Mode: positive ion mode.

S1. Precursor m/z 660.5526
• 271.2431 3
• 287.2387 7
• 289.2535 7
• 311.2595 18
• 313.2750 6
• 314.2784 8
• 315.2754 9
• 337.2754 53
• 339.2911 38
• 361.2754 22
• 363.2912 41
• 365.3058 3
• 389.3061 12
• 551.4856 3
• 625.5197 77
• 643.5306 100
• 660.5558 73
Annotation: DG 38:5, C41H70O5, [M+NH4]+; diacylglycerol by its class-specific fragments. It comes off at 446 s.
Assigned peaks: 287.2387: C20H31O+; 289.2535: C20H33O+; 311.2595: C19H35O3+; 313.2750: C19H37O3+; 337.2754: C21H37O3+; 339.2911: C21H39O3+; 361.2754: C23H37O3+; 363.2912: C23H39O3+; 389.3061: C25H41O3+; 625.5197: C41H69O4+ loss of H2O + NH3; 643.5306: C41H71O5+ loss of NH3; 660.5558: precursor

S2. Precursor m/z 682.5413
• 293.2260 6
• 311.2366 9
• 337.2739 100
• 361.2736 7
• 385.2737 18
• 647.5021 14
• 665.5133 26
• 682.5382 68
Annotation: diacylglycerol; DG 40:8; C43H68O5; [M+NH4]+. It comes off at 424 s.
Assigned peaks: 293.2260: C22H29+; 311.2366: C22H31O+; 337.2739: C21H37O3+; 361.2736: C23H37O3+; 385.2737: C25H37O3+; 647.5021: C43H67O4+ loss of H2O + NH3; 665.5133: C43H69O5+ loss of NH3; 682.5382: precursor

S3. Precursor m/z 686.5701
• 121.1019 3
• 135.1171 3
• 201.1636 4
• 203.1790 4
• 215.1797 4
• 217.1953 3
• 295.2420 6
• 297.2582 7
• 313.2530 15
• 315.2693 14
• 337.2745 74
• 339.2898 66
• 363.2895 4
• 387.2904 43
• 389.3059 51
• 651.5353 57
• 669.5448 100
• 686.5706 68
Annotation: Lipid: DG 40:6 (C43H72O5, [M+NH4]+). It comes off at 455 s.
Assigned peaks: 215.1797: C16H23+; 295.2420: C22H31+; 297.2582: C22H33+; 313.2530: C22H33O+; 315.2693: C22H35O+; 337.2745: C21H37O3+; 339.2898: C21H39O3+; 387.2904: C25H39O3+; 389.3059: C25H41O3+; 651.5353: C43H71O4+ loss of H2O + NH3; 669.5448: C43H73O5+ loss of NH3; 686.5706: precursor

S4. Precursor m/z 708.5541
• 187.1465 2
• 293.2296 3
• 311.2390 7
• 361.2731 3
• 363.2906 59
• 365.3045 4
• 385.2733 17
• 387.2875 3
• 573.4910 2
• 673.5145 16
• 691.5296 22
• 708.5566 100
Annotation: DG 20:3_22:6, C45H70O5, [M+NH4]+; diacylglycerol by its class-specific fragments. It comes off at 437 s.
Assigned peaks: 311.2390: C22H31O+; 361.2731: C23H37O3+; 363.2906: C23H39O3+; 365.3045: C23H41O3+; 385.2733: C25H37O3+; 691.5296: C45H71O5+ loss of NH3; 708.5566: precursor

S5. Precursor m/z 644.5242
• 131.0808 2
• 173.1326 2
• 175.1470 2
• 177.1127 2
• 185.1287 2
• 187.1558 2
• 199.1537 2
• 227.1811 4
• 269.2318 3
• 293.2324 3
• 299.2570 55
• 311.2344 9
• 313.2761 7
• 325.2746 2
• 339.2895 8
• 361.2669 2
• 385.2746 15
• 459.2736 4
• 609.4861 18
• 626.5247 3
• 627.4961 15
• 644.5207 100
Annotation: Level 3: DG 15:0_22:6 | C40H66O5 | [M+NH4]+. Double-bond positions are not determined. It comes off at 428 s.
Assigned peaks: 173.1326: C13H17+; 227.1811: C17H23+; 293.2324: C15H33O5+; 299.2570: C18H35O3+; 313.2761: C19H37O3+; 339.2895: C21H39O3+; 385.2746: C25H37O3+; 609.4861: C40H65O4+ loss of H2O + NH3; 627.4961: C40H67O5+ loss of NH3; 644.5207: precursor

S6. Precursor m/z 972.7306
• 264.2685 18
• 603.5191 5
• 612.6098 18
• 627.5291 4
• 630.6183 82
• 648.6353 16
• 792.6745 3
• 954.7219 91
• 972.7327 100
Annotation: Lipid Hex2Cer 18:1;O2/24:1 (C54H101NO13, [M+H]+), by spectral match. (dihexosylceramide). It comes off at 460 s.
Assigned peaks: 264.2685: C18H34N+; 612.6098: C42H78NO+; 630.6183: C42H80NO2+; 954.7219: C54H100NO12+ loss of H2O; 972.7327: precursor

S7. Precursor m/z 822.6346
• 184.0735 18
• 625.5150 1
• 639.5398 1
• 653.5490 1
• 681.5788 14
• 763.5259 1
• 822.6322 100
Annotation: ether phosphatidylcholine; PC O-40:5; C48H88NO7P; [M+H]+. It comes off at 442 s.
Assigned peaks: 184.0735: C5H15NO4P+; 625.5150: C34H74O7P+ loss of C14H15N; 822.6322: precursor

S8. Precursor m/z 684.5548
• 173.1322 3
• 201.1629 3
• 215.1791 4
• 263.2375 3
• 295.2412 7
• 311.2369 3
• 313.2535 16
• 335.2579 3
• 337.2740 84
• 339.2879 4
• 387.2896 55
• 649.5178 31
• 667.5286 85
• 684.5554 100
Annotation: Fragments are those of a diacylglycerol. Mass fits DG 18:2_22:5, C43H70O5, as [M+NH4]+. Double-bond positions are not determined. It comes off at 433 s.
Assigned peaks: 215.1791: C16H23+; 295.2412: C22H31+; 313.2535: C22H33O+; 337.2740: C21H37O3+; 339.2879: C21H39O3+; 387.2896: C25H39O3+; 649.5178: C43H69O4+ loss of H2O + NH3; 667.5286: C43H71O5+ loss of NH3; 684.5554: precursor

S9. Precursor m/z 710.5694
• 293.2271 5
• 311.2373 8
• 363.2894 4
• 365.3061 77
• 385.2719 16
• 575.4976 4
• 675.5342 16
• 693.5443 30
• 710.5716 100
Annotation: DG 20:2_22:6, C45H72O5, [M+NH4]+; diacylglycerol by its class-specific fragments. It comes off at 457 s.
Assigned peaks: 293.2271: C22H29+; 311.2373: C22H31O+; 363.2894: C23H39O3+; 365.3061: C23H41O3+; 675.5342: C45H71O4+ loss of H2O + NH3; 693.5443: C45H73O5+ loss of NH3; 710.5716: precursor

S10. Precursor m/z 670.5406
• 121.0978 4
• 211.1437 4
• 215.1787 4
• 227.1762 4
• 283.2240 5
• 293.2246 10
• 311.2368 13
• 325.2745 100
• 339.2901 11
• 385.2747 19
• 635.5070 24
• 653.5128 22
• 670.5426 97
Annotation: Head-group and chain ions give diacylglycerol: DG 17:1_22:6, C42H68O5, [M+NH4]+. It comes off at 433 s.
Assigned peaks: 311.2368: C22H31O+; 325.2745: C20H37O3+; 339.2901: C21H39O3+; 385.2747: C25H37O3+; 635.5070: C42H67O4+ loss of H2O + NH3; 653.5128: C42H69O5+ loss of NH3; 670.5426: precursor

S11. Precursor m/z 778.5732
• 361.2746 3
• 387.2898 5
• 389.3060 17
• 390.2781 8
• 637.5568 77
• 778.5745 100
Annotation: Likely formula C45H80NO7P ([M+H]+, ion C45H81NO7P+). It comes off at 437 s.
Assigned peaks: 387.2898: C25H39O3+; 389.3060: C25H41O3+; 637.5568: C43H73O3+ loss of C2H8NO4P; 778.5745: precursor

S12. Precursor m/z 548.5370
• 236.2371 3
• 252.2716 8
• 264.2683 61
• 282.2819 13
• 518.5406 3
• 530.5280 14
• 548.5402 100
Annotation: Ion formula C36H70NO2+; adduct and structure open. Likely class: Sphingolipids. It comes off at 446 s.
Assigned peaks: 236.2371: C16H30N+; 264.2683: C18H34N+; 530.5280: C36H68NO+ loss of H2O; 548.5402: precursor

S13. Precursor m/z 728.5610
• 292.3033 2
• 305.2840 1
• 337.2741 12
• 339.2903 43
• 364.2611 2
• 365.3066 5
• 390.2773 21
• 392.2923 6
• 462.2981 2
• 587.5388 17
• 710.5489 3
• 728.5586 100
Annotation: [M+H]+ of PE O-36:3, C41H78NO7P. It comes off at 438 s.
Assigned peaks: 337.2741: C21H37O3+; 339.2903: C21H39O3+; 364.2611: C18H39NO4P+; 365.3066: C23H41O3+; 390.2773: C20H41NO4P+; 392.2923: C20H43NO4P+; 462.2981: C23H45NO6P+; 587.5388: C39H71O3+ loss of C2H8NO4P; 710.5489: C41H77NO6P+ loss of H2O; 728.5586: precursor

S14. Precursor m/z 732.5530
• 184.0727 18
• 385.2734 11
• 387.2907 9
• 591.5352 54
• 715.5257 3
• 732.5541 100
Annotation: Ion formula C40H79NO8P+; adduct and structure open. Likely class: Glycerophospholipids. It comes off at 434 s.
Assigned peaks: 184.0727: C5H15NO4P+; 387.2907: C25H39O3+; 591.5352: C38H71O4+ loss of C2H8NO4P; 715.5257: C40H76O8P+ loss of NH3; 732.5541: precursor

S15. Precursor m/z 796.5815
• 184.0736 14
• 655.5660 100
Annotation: Ion formula C45H83NO8P+; adduct and structure open. Likely class: Glycerophospholipids. It comes off at 447 s.
Assigned peaks: 184.0736: C5H15NO4P+; 655.5660: C43H75O4+ loss of C2H8NO4P

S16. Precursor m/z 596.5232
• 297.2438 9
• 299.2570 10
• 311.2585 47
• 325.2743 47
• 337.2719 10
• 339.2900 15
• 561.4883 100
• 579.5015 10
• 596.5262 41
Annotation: Level 3: DG 16:1_17:1 | C36H66O5 | [M+NH4]+. It comes off at 433 s.
Assigned peaks: 297.2438: C18H33O3+; 299.2570: C18H35O3+; 311.2585: C19H35O3+; 325.2743: C20H37O3+; 339.2900: C21H39O3+; 561.4883: C36H65O4+ loss of H2O + NH3; 579.5015: C36H67O5+ loss of NH3; 596.5262: precursor

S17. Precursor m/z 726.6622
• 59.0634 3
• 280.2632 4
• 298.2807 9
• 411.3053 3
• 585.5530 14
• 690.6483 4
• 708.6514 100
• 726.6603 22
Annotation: Ion formula C44H88NO6+; adduct and structure open. It comes off at 448 s.
Assigned peaks: 708.6514: C44H86NO5+ loss of H2O; 726.6603: precursor

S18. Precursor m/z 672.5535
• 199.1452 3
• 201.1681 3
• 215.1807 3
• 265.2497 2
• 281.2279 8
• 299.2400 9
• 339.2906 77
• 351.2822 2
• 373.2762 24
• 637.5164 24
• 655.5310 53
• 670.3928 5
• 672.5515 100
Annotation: diacylglycerol; DG 18:1_21:5; C42H70O5; [M+NH4]+. It comes off at 446 s.
Assigned peaks: 281.2279: C21H29+; 339.2906: C21H39O3+; 373.2762: C24H37O3+; 637.5164: C42H69O4+ loss of H2O + NH3; 655.5310: C42H71O5+ loss of NH3; 672.5515: precursor

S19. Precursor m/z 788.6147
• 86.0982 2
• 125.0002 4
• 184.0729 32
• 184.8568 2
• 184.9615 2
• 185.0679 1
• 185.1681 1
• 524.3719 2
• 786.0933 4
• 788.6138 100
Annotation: phosphatidylcholine; PC 36:1; C44H86NO8P; [M+H]+. It comes off at 452 s.
Assigned peaks: 125.0002: C2H6O4P+; 184.0729: C5H15NO4P+; 524.3719: C26H55NO7P+; 788.6138: precursor

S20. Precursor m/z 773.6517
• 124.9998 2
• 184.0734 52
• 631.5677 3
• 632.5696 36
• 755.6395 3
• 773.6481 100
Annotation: SM 39:1;O2, C44H89N2O6P, [M+H]+; sphingomyelin by its class-specific fragments. It comes off at 460 s.
Assigned peaks: 184.0734: C5H15NO4P+; 755.6395: C44H88N2O5P+ loss of H2O; 773.6481: precursor

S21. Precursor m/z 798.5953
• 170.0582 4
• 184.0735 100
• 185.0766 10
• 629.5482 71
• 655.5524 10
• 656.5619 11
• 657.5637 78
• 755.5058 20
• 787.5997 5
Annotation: Ion formula C45H85NO8P+; adduct and structure open. Likely class: Glycerophospholipids. It comes off at 432 s.
Assigned peaks: 184.0735: C5H15NO4P+; 629.5482: C41H73O4+ loss of C4H12NO4P; 656.5619: C42H74NO4+ loss of C3H11O4P

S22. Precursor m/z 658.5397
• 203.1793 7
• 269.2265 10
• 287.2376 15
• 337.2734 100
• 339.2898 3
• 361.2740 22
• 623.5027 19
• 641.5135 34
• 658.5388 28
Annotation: [M+NH4]+ of DG 18:2_20:4, C41H68O5 (rule-based lipid annotation). It comes off at 429 s.
Assigned peaks: 203.1793: C15H23+; 269.2265: C20H29+; 287.2376: C20H31O+; 337.2734: C21H37O3+; 361.2740: C23H37O3+; 623.5027: C41H67O4+ loss of H2O + NH3; 641.5135: C41H69O5+ loss of NH3; 658.5388: precursor

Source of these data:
Organism or sample type: Mus musculus
Study design: Mice fed a 5% ethanol diet for 10 days were injected with adenovirus expressing shRNA against Bmal1 or a control shRNA (Lacz) to test how Bmal1 knockdown affects liver metabolism. Liver tissue from each group was pooled. Pooled plasma, lipid standards and pooled experiment samples served as QC and standards.
Sample metadata: genotype: control (shLacz adenovirus); method: positive mode; material: liver tissue (pooled); treatment: 5% ethanol diet, 10 days
Data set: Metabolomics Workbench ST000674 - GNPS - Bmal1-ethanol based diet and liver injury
Keywords: Metabolomics Workbench, ST000674, MS analysis
Accession: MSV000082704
